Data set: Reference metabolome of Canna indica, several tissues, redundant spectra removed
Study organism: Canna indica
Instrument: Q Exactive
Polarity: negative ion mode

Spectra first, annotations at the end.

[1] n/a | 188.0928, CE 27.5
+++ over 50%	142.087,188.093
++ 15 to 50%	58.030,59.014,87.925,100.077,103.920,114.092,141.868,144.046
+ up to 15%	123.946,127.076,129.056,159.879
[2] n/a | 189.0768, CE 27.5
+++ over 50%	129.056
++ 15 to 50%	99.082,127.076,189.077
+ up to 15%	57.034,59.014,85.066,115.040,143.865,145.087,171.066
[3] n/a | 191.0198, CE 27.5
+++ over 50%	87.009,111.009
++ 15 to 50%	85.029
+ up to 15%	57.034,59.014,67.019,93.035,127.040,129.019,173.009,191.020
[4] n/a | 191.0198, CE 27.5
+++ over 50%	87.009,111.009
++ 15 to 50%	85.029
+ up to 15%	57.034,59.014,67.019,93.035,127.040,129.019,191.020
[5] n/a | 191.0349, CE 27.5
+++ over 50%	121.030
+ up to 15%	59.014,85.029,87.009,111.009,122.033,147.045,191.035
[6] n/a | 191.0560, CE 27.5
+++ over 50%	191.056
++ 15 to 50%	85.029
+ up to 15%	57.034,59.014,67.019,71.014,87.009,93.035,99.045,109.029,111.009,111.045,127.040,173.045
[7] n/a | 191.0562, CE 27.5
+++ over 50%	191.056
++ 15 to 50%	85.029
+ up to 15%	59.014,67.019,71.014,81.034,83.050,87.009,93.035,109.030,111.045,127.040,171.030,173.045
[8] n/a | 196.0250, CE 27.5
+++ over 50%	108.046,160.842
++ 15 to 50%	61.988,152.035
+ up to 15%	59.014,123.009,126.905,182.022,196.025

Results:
1 (188.0928): The ion is C8H14NO4-.
Peak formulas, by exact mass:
58.030: C2H4NO-
59.014: C2H3O2-
100.077: C5H10NO-
114.092: C6H12NO-
127.076: C7H11O2-
129.056: C6H9O3-
142.087: C7H12NO2-
188.093: C8H14NO4- (precursor)
2 (189.0768): The ion is C8H13O5-.
Peak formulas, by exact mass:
99.082: C6H11O-
127.076: C7H11O2-
129.056: C6H9O3-
145.087: C7H13O3-
171.066: C8H11O4-
189.077: C8H13O5- (precursor)
3 (191.0198): Neutral formula C6H8O7 ([M-H]-); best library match Citric acid, SMILES C(C(=O)O)C(O)(CC(=O)O)C(=O)O. Stereochemistry is not determined. Compound class: Carboxylic acids and derivatives.
Peak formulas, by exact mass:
57.034: C3H5O-
85.029: C4H5O2-
87.009: C3H3O3-
111.009: C5H3O3-
129.019: C5H5O4-
173.009: C6H5O6-
191.020: C6H7O7- (precursor)
4 (191.0198): Neutral formula C6H8O7 ([M-H]-); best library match Citric acid, SMILES O=C(O)CC(O)(CC(=O)O)C(=O)O. Compound class: Organic acids and derivatives > Carboxylic acids and derivatives.
Peak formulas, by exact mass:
57.034: C3H5O-
59.014: C2H3O2- acetate or sugar cross-ring ion
67.019: C4H3O-
85.029: C4H5O2-
87.009: C3H3O3-
111.009: C5H3O3-
129.019: C5H5O4-
191.020: C6H7O7- (precursor)
5 (191.0349): Ion C10H7O4-, likely [M-H]- of C10H8O4; structure open.
Peak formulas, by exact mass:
59.014: C2H3O2-
121.030: C7H5O2-
147.045: C9H7O2-
191.035: C10H7O4- (precursor)
6 (191.0560): C7H12O6, seen as [M-H]-. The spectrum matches Quinic acid, O=C(O)C1(O)CC(O)C(O)C(O)C1 (MSI level 2). Isomers are not excluded. (Organooxygen compounds).
Peak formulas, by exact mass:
57.034: C3H5O-
59.014: C2H3O2- acetate or sugar cross-ring ion
67.019: C4H3O-
71.014: C3H3O2-
85.029: C4H5O2-
87.009: C3H3O3-
93.035: C6H5O-
99.045: C5H7O2-
109.029: C6H5O2-
111.045: C6H7O2-
127.040: C6H7O3-
173.045: C7H9O5-
191.056: C7H11O6- (precursor)
7 (191.0562): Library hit: Quinic acid; C7H12O6; [M-H]-; O=C(O)C1(O)CC(O)C(O)C(O)C1. Belongs to Organooxygen compounds.
Peak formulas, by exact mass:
59.014: C2H3O2- acetate or sugar cross-ring ion
67.019: C4H3O-
71.014: C3H3O2-
81.034: C5H5O-
83.050: C5H7O-
85.029: C4H5O2-
87.009: C3H3O3-
93.035: C6H5O-
109.030: C6H5O2-
111.045: C6H7O2-
127.040: C6H7O3-
173.045: C7H9O5-
191.056: C7H11O6- (precursor)
8 (196.0250): The ion is C8H6NO5-.
Peak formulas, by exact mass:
108.046: C6H6NO-
152.035: C7H6NO3-
196.025: C8H6NO5- (precursor)
